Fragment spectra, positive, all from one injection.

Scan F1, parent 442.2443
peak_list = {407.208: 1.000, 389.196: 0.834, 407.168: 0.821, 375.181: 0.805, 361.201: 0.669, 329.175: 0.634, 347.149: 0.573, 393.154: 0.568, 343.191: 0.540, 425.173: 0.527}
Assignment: Ion C22H36NO8+, likely [M+NH4]+ of C22H32O8; structure open. Elutes at 7.5 min.
Fragment ions: m/z 329.175 C20H25O4+ | m/z 343.191 C21H27O4+ (loss of CH9NO4) | m/z 347.149 C19H23O6+ (loss of C3H13NO2) | m/z 361.201 C21H29O5+ (loss of CH7NO3) | m/z 375.181 C21H27O6+ (loss of CH9NO2) | m/z 389.196 C22H29O6+ (loss of 2 H2O + NH3) | m/z 407.208 C22H31O7+ (loss of H2O + NH3)

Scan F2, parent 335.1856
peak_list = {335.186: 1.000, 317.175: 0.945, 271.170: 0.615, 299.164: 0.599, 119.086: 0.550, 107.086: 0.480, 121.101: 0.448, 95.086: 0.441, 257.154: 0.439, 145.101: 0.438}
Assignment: The ion is C19H27O5+. Elutes at 7.5 min.
Fragment ions: m/z 95.086 C7H11+ | m/z 107.086 C8H11+ | m/z 119.086 C9H11+ | m/z 121.101 C9H13+ | m/z 145.101 C11H13+ | m/z 257.154 C17H21O2+ (loss of C2H6O3) | m/z 271.170 C18H23O2+ (loss of CH2O2 + H2O) | m/z 299.164 C19H23O3+ (loss of 2 H2O) | m/z 317.175 C19H25O4+ (loss of H2O) | m/z 335.186 C19H27O5+ precursor

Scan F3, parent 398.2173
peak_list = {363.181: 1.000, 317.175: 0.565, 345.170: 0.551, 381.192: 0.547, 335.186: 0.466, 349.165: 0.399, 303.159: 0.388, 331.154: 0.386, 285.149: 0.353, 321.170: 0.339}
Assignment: Ion C20H32NO7+, likely [M+NH4]+ of C20H28O7; structure open. Elutes at 7.5 min.
Fragment ions: m/z 285.149 C18H21O3+ | m/z 303.159 C18H23O4+ (loss of C2H9NO3) | m/z 317.175 C19H25O4+ (loss of CH7NO3) | m/z 321.170 C18H25O5+ (loss of C2H7NO2) | m/z 331.154 C19H23O5+ (loss of CH9NO2) | m/z 335.186 C19H27O5+ (loss of CH5NO2) | m/z 345.170 C20H25O5+ (loss of 2 H2O + NH3) | m/z 349.165 C19H25O6+ (loss of CH7NO) | m/z 363.181 C20H27O6+ (loss of H2O + NH3) | m/z 381.192 C20H29O7+ (loss of NH3)

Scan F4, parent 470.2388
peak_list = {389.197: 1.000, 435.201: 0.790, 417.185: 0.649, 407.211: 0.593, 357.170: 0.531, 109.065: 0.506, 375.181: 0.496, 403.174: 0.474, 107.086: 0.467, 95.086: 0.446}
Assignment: Ion C23H36NO9+, likely [M+NH4]+ of C23H32O9; structure open. Elutes at 7.6 min.
Fragment ions: m/z 95.086 C7H11+ | m/z 107.086 C8H11+ | m/z 109.065 C7H9O+ | m/z 357.170 C21H25O5+ | m/z 375.181 C21H27O6+ (loss of C2H9NO3) | m/z 389.197 C22H29O6+ (loss of CH7NO3) | m/z 435.201 C23H31O8+ (loss of H2O + NH3)

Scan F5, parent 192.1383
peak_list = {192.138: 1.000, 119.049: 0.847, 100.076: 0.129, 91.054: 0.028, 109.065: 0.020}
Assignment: [M+H]+ of C12H17NO: DEET, CCN(CC)C(=O)c1cccc(C)c1, or an isomer much like it. Class: Benzene and substituted derivatives. Elutes at 7.6 min.
Structure candidates for C12H17NO [M+H]+, most likely first: DEET, CCN(CC)C(=O)c1cccc(C)c1 (47%) | something else (53%)
Fragment ions: m/z 100.076 C5H10NO+ (loss of C7H8) | m/z 119.049 C8H7O+ (loss of C4H11N) | m/z 192.138 C12H18NO+ precursor

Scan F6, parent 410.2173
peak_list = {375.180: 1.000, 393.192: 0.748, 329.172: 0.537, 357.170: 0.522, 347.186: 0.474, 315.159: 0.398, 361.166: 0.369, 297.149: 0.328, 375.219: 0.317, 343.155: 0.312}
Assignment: Ion C21H32NO7+, likely [M+NH4]+ of C21H28O7; structure open. Elutes at 7.6 min.
Fragment ions: m/z 297.149 C19H21O3+ | m/z 315.159 C19H23O4+ (loss of C2H9NO3) | m/z 343.155 C20H23O5+ (loss of CH9NO2) | m/z 347.186 C20H27O5+ (loss of CH5NO2) | m/z 357.170 C21H25O5+ (loss of 2 H2O + NH3) | m/z 361.166 C20H25O6+ (loss of CH7NO) | m/z 375.180 C21H27O6+ (loss of H2O + NH3) | m/z 393.192 C21H29O7+ (loss of NH3)

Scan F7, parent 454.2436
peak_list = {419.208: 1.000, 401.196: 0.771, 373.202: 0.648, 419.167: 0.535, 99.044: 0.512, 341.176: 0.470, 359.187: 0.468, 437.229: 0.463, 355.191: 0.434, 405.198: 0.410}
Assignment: Ion C23H36NO8+, likely [M+NH4]+ of C23H32O8; structure open. Elutes at 7.6 min.
Fragment ions: m/z 99.044 C5H7O2+ | m/z 341.176 C21H25O4+ | m/z 355.191 C22H27O4+ (loss of CH9NO4) | m/z 359.187 C21H27O5+ (loss of C2H9NO3) | m/z 373.202 C22H29O5+ (loss of CH7NO3) | m/z 401.196 C23H29O6+ (loss of 2 H2O + NH3) | m/z 419.208 C23H31O7+ (loss of H2O + NH3)

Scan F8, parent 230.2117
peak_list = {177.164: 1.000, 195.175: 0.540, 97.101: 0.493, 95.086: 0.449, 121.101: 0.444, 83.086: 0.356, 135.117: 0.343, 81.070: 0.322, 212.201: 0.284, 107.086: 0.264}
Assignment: The ion is C13H28NO2+. Elutes at 7.6 min.
Fragment ions: m/z 81.070 C6H9+ | m/z 83.086 C6H11+ | m/z 95.086 C7H11+ | m/z 97.101 C7H13+ | m/z 107.086 C8H11+ | m/z 121.101 C9H13+ | m/z 135.117 C10H15+ (loss of C3H13NO2) | m/z 177.164 C13H21+ (loss of 2 H2O + NH3) | m/z 195.175 C13H23O+ (loss of H2O + NH3) | m/z 212.201 C13H26NO+ (loss of H2O)

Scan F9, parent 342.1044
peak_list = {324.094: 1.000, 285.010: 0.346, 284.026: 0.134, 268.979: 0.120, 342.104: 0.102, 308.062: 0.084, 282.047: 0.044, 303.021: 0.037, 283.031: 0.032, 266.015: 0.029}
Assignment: No confident match or formula. Elutes at 7.6 min.

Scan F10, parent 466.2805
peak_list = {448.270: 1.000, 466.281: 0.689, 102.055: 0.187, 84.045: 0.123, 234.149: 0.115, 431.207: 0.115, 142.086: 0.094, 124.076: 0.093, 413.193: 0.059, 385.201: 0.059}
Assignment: The ion is C25H40NO7+. Elutes at 7.6 min.
Fragment ions: m/z 84.045 C4H6NO+ | m/z 102.055 C4H8NO2+ | m/z 124.076 C7H10NO+ | m/z 142.086 C7H12NO2+ | m/z 234.149 C14H20NO2+ | m/z 385.201 C23H29O5+ (loss of C2H11NO2) | m/z 448.270 C25H38NO6+ (loss of H2O) | m/z 466.281 C25H40NO7+ precursor

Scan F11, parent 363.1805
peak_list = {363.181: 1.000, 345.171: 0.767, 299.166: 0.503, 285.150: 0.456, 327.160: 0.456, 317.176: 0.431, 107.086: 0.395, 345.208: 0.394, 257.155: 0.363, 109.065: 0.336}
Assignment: Ion C20H27O6+, likely [M+H]+ of C20H26O6; structure open. Elutes at 7.7 min.
Fragment ions: m/z 107.086 C8H11+ | m/z 109.065 C7H9O+ | m/z 285.150 C18H21O3+ (loss of C2H6O3) | m/z 327.160 C20H23O4+ (loss of 2 H2O) | m/z 345.171 C20H25O5+ (loss of H2O) | m/z 363.181 C20H27O6+ precursor

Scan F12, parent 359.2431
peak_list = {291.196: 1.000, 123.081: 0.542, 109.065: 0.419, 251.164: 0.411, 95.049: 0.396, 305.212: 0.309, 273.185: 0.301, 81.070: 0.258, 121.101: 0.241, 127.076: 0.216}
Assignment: Ion C19H35O6+, likely [M+H]+ of C19H34O6; structure open. Elutes at 7.7 min.
Fragment ions: m/z 81.070 C6H9+ | m/z 95.049 C6H7O+ | m/z 109.065 C7H9O+ | m/z 121.101 C9H13+ | m/z 123.081 C8H11O+ | m/z 127.076 C7H11O2+ | m/z 273.185 C18H25O2+ (loss of CH10O4) | m/z 291.196 C18H27O3+ (loss of CH8O3) | m/z 305.212 C19H29O3+ (loss of 3 H2O)

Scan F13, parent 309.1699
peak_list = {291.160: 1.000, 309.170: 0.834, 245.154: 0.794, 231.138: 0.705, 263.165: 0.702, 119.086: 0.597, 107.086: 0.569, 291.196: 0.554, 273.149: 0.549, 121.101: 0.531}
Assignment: The ion is C17H25O5+. Elutes at 7.7 min.
Fragment ions: m/z 107.086 C8H11+ | m/z 119.086 C9H11+ | m/z 121.101 C9H13+ | m/z 231.138 C15H19O2+ (loss of C2H6O3) | m/z 245.154 C16H21O2+ (loss of CH2O2 + H2O) | m/z 263.165 C16H23O3+ (loss of CH2O2) | m/z 273.149 C17H21O3+ (loss of 2 H2O) | m/z 291.160 C17H23O4+ (loss of H2O) | m/z 309.170 C17H25O5+ precursor

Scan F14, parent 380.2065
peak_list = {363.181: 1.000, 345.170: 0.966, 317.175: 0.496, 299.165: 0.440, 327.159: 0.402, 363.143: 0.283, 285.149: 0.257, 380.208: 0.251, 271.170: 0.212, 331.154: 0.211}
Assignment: Ion C20H30NO6+, likely [M+NH4]+ of C20H26O6; structure open. Elutes at 7.7 min.
Fragment ions: m/z 271.170 C18H23O2+ | m/z 285.149 C18H21O3+ (loss of C2H9NO3) | m/z 299.165 C19H23O3+ (loss of CH7NO3) | m/z 317.175 C19H25O4+ (loss of CH5NO2) | m/z 327.159 C20H23O4+ (loss of 2 H2O + NH3) | m/z 331.154 C19H23O5+ (loss of CH7NO) | m/z 345.170 C20H25O5+ (loss of H2O + NH3) | m/z 363.181 C20H27O6+ (loss of NH3) | m/z 380.208 C20H30NO6+ precursor

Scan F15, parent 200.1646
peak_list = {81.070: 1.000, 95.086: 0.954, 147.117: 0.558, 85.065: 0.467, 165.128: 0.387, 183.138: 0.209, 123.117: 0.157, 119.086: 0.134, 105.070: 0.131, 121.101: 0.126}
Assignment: The ion is C11H22NO2+. Elutes at 7.8 min.
Fragment ions: m/z 81.070 C6H9+ | m/z 85.065 C5H9O+ | m/z 95.086 C7H11+ | m/z 105.070 C8H9+ (loss of C3H13NO2) | m/z 119.086 C9H11+ (loss of C2H11NO2) | m/z 121.101 C9H13+ (loss of C2H9NO2) | m/z 123.117 C9H15+ (loss of C2H7NO2) | m/z 147.117 C11H15+ (loss of 2 H2O + NH3) | m/z 165.128 C11H17O+ (loss of H2O + NH3) | m/z 183.138 C11H19O2+ (loss of NH3)

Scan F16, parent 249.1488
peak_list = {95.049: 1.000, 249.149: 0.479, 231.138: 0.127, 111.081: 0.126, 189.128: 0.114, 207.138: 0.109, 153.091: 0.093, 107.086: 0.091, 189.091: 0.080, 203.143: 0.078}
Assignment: The ion is C15H21O3+. Elutes at 7.8 min.
Fragment ions: m/z 95.049 C6H7O+ | m/z 107.086 C8H11+ | m/z 111.081 C7H11O+ | m/z 153.091 C9H13O2+ (loss of C6H8O) | m/z 189.091 C12H13O2+ (loss of C3H8O) | m/z 189.128 C13H17O+ (loss of C2H4O2) | m/z 203.143 C14H19O+ (loss of CH2O2) | m/z 207.138 C13H19O2+ (loss of C2H2O) | m/z 231.138 C15H19O2+ (loss of H2O) | m/z 249.149 C15H21O3+ precursor

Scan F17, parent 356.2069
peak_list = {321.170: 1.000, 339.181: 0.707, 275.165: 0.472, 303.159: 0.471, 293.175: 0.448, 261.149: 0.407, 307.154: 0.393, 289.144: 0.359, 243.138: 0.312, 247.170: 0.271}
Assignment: Ion C18H30NO6+, likely [M+NH4]+ of C18H26O6; structure open. Elutes at 7.8 min.
Fragment ions: m/z 243.138 C16H19O2+ | m/z 247.170 C16H23O2+ | m/z 261.149 C16H21O3+ (loss of C2H9NO3) | m/z 275.165 C17H23O3+ (loss of CH7NO3) | m/z 289.144 C17H21O4+ (loss of CH9NO2) | m/z 293.175 C17H25O4+ (loss of CH5NO2) | m/z 303.159 C18H23O4+ (loss of 2 H2O + NH3) | m/z 307.154 C17H23O5+ (loss of CH7NO) | m/z 321.170 C18H25O5+ (loss of H2O + NH3) | m/z 339.181 C18H27O6+ (loss of NH3)

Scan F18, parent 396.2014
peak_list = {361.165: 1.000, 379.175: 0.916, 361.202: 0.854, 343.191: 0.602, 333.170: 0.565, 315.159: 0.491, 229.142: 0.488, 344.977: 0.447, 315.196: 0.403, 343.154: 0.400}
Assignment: Ion C20H30NO7+, likely [M+NH4]+ of C20H26O7; structure open. Elutes at 7.8 min.
Fragment ions: m/z 315.159 C19H23O4+ (loss of CH7NO3) | m/z 333.170 C19H25O5+ (loss of CH5NO2) | m/z 343.154 C20H23O5+ (loss of 2 H2O + NH3) | m/z 361.165 C20H25O6+ (loss of H2O + NH3) | m/z 379.175 C20H27O7+ (loss of NH3)

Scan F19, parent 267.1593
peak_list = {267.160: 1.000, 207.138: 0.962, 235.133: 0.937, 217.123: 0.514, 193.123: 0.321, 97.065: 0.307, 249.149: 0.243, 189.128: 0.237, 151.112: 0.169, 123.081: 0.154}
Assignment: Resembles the [M+H]+ spectrum of Methyl jasmonate (CCC=CCC1C(=O)CCC1CC(=O)OC, m/z 225.1485); the precursor differs by +C2H2O. (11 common, 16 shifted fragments) So [M+H]+ of C15H22O4. Treat the relationship as a lead only. Elutes at 7.8 min.
Fragment ions: m/z 97.065 C6H9O+ | m/z 123.081 C8H11O+ | m/z 151.112 C10H15O+ | m/z 189.128 C13H17O+ (loss of C2H6O3) | m/z 193.123 C12H17O2+ (loss of C3H6O2) | m/z 207.138 C13H19O2+ (loss of C2H4O2) | m/z 217.123 C14H17O2+ (loss of CH6O2) | m/z 235.133 C14H19O3+ (loss of CH4O) | m/z 249.149 C15H21O3+ (loss of H2O) | m/z 267.160 C15H23O4+ precursor

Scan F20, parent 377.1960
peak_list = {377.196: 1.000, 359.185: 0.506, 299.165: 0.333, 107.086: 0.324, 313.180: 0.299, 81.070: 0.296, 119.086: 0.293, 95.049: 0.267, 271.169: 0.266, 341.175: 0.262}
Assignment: The ion is C21H29O6+. Elutes at 7.9 min.
Fragment ions: m/z 81.070 C6H9+ | m/z 95.049 C6H7O+ | m/z 107.086 C8H11+ | m/z 119.086 C9H11+ | m/z 271.169 C18H23O2+ | m/z 299.165 C19H23O3+ (loss of C2H6O3) | m/z 313.180 C20H25O3+ (loss of CH2O2 + H2O) | m/z 341.175 C21H25O4+ (loss of 2 H2O) | m/z 359.185 C21H27O5+ (loss of H2O) | m/z 377.196 C21H29O6+ precursor

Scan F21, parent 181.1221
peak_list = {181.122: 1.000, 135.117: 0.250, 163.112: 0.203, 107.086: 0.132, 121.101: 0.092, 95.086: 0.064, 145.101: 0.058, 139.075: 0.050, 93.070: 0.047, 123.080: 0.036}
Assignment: [M+H]+, C11H16O2, CC1(C)CCCC2(C)OC(=O)C=C12, Dihydroactinidiolide [level 2]. Elutes at 8.0 min.
Fragment ions: m/z 93.070 C7H9+ (loss of C4H8O2) | m/z 95.086 C7H11+ (loss of C4H6O2) | m/z 107.086 C8H11+ (loss of C3H6O2) | m/z 121.101 C9H13+ (loss of C2H4O2) | m/z 123.080 C8H11O+ (loss of C3H6O) | m/z 135.117 C10H15+ (loss of CH2O2) | m/z 139.075 C8H11O2+ (loss of C3H6) | m/z 145.101 C11H13+ (loss of 2 H2O) | m/z 163.112 C11H15O+ (loss of H2O) | m/z 181.122 C11H17O2+ precursor

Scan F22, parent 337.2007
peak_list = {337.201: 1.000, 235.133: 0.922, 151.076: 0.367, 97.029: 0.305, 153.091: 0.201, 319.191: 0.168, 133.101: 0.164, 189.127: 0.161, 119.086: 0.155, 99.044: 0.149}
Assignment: The ion is C19H29O5+. Elutes at 8.0 min.
Fragment ions: m/z 97.029 C5H5O2+ | m/z 99.044 C5H7O2+ | m/z 119.086 C9H11+ | m/z 133.101 C10H13+ | m/z 151.076 C9H11O2+ | m/z 153.091 C9H13O2+ | m/z 189.127 C13H17O+ | m/z 235.133 C14H19O3+ | m/z 319.191 C19H27O4+ (loss of H2O) | m/z 337.201 C19H29O5+ precursor

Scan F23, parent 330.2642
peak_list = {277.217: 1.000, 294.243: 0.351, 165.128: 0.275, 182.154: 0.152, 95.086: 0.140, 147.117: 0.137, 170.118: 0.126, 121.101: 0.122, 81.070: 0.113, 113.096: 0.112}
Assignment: The ion is C18H36NO4+. Elutes at 8.0 min.
Fragment ions: m/z 81.070 C6H9+ | m/z 95.086 C7H11+ | m/z 113.096 C7H13O+ | m/z 121.101 C9H13+ | m/z 147.117 C11H15+ | m/z 165.128 C11H17O+ | m/z 170.118 C9H16NO2+ | m/z 182.154 C11H20NO+ | m/z 277.217 C18H29O2+ (loss of 2 H2O + NH3) | m/z 294.243 C18H32NO2+ (loss of 2 H2O)

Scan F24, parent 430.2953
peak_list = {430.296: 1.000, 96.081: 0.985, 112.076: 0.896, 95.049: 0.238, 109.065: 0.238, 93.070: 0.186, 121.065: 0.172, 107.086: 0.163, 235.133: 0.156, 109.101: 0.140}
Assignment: The ion is C26H40NO4+. Elutes at 8.0 min.
Fragment ions: m/z 93.070 C7H9+ | m/z 95.049 C6H7O+ | m/z 96.081 C6H10N+ | m/z 107.086 C8H11+ | m/z 109.065 C7H9O+ | m/z 109.101 C8H13+ | m/z 112.076 C6H10NO+ | m/z 121.065 C8H9O+ | m/z 235.133 C14H19O3+ | m/z 430.296 C26H40NO4+ precursor

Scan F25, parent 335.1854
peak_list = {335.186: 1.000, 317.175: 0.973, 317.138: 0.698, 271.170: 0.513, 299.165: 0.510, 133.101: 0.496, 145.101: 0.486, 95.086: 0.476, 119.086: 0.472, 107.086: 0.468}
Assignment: The ion is C19H27O5+. Elutes at 8.0 min.
Fragment ions: m/z 95.086 C7H11+ | m/z 107.086 C8H11+ | m/z 119.086 C9H11+ | m/z 133.101 C10H13+ | m/z 145.101 C11H13+ | m/z 271.170 C18H23O2+ (loss of CH2O2 + H2O) | m/z 299.165 C19H23O3+ (loss of 2 H2O) | m/z 317.175 C19H25O4+ (loss of H2O) | m/z 335.186 C19H27O5+ precursor

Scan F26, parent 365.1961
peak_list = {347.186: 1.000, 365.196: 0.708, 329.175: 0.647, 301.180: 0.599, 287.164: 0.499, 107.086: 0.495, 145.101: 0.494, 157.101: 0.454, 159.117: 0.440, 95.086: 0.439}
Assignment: The ion is C20H29O6+. Elutes at 8.0 min.
Fragment ions: m/z 95.086 C7H11+ | m/z 107.086 C8H11+ | m/z 145.101 C11H13+ | m/z 157.101 C12H13+ | m/z 159.117 C12H15+ | m/z 287.164 C18H23O3+ (loss of C2H6O3) | m/z 301.180 C19H25O3+ (loss of CH2O2 + H2O) | m/z 329.175 C20H25O4+ (loss of 2 H2O) | m/z 347.186 C20H27O5+ (loss of H2O) | m/z 365.196 C20H29O6+ precursor

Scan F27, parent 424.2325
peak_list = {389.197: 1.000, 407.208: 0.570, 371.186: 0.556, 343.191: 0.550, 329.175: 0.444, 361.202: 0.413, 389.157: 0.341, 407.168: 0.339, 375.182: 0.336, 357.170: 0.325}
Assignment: Ion C22H34NO7+, likely [M+NH4]+ of C22H30O7; structure open. Elutes at 8.0 min.
Fragment ions: m/z 329.175 C20H25O4+ (loss of C2H9NO3) | m/z 343.191 C21H27O4+ (loss of CH7NO3) | m/z 357.170 C21H25O5+ (loss of CH9NO2) | m/z 361.202 C21H29O5+ (loss of CH5NO2) | m/z 371.186 C22H27O5+ (loss of 2 H2O + NH3) | m/z 375.182 C21H27O6+ (loss of CH7NO) | m/z 389.197 C22H29O6+ (loss of H2O + NH3) | m/z 407.208 C22H31O7+ (loss of NH3)

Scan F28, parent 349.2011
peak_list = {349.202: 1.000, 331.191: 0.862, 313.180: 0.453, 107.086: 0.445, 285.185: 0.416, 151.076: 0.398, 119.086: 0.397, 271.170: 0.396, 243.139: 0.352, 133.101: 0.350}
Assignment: The ion is C20H29O5+. Elutes at 8.1 min.
Fragment ions: m/z 107.086 C8H11+ | m/z 119.086 C9H11+ | m/z 133.101 C10H13+ | m/z 151.076 C9H11O2+ | m/z 243.139 C16H19O2+ | m/z 271.170 C18H23O2+ (loss of C2H6O3) | m/z 285.185 C19H25O2+ (loss of CH2O2 + H2O) | m/z 313.180 C20H25O3+ (loss of 2 H2O) | m/z 331.191 C20H27O4+ (loss of H2O) | m/z 349.202 C20H29O5+ precursor

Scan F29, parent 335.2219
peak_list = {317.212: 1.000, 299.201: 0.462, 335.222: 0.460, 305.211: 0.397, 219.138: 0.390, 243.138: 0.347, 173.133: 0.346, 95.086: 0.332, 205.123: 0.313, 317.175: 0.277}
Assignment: Ion C20H31O4+, likely [M+H]+ of C20H30O4; structure open. Elutes at 8.1 min.
Fragment ions: m/z 95.086 C7H11+ | m/z 173.133 C13H17+ | m/z 205.123 C13H17O2+ | m/z 219.138 C14H19O2+ | m/z 299.201 C20H27O2+ (loss of 2 H2O) | m/z 305.211 C19H29O3+ (loss of CH2O) | m/z 317.212 C20H29O3+ (loss of H2O) | m/z 335.222 C20H31O4+ precursor

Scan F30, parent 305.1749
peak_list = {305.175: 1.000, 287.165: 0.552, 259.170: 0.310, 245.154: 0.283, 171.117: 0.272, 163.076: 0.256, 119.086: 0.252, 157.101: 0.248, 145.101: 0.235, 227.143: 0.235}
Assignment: The ion is C18H25O4+. Elutes at 8.1 min.
Fragment ions: m/z 119.086 C9H11+ | m/z 145.101 C11H13+ | m/z 157.101 C12H13+ | m/z 163.076 C10H11O2+ | m/z 171.117 C13H15+ | m/z 227.143 C16H19O+ (loss of C2H6O3) | m/z 245.154 C16H21O2+ (loss of C2H4O2) | m/z 259.170 C17H23O2+ (loss of CH2O2) | m/z 287.165 C18H23O3+ (loss of H2O) | m/z 305.175 C18H25O4+ precursor

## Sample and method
Source given for the study: environmental samples
Instrument: Q Exactive
Study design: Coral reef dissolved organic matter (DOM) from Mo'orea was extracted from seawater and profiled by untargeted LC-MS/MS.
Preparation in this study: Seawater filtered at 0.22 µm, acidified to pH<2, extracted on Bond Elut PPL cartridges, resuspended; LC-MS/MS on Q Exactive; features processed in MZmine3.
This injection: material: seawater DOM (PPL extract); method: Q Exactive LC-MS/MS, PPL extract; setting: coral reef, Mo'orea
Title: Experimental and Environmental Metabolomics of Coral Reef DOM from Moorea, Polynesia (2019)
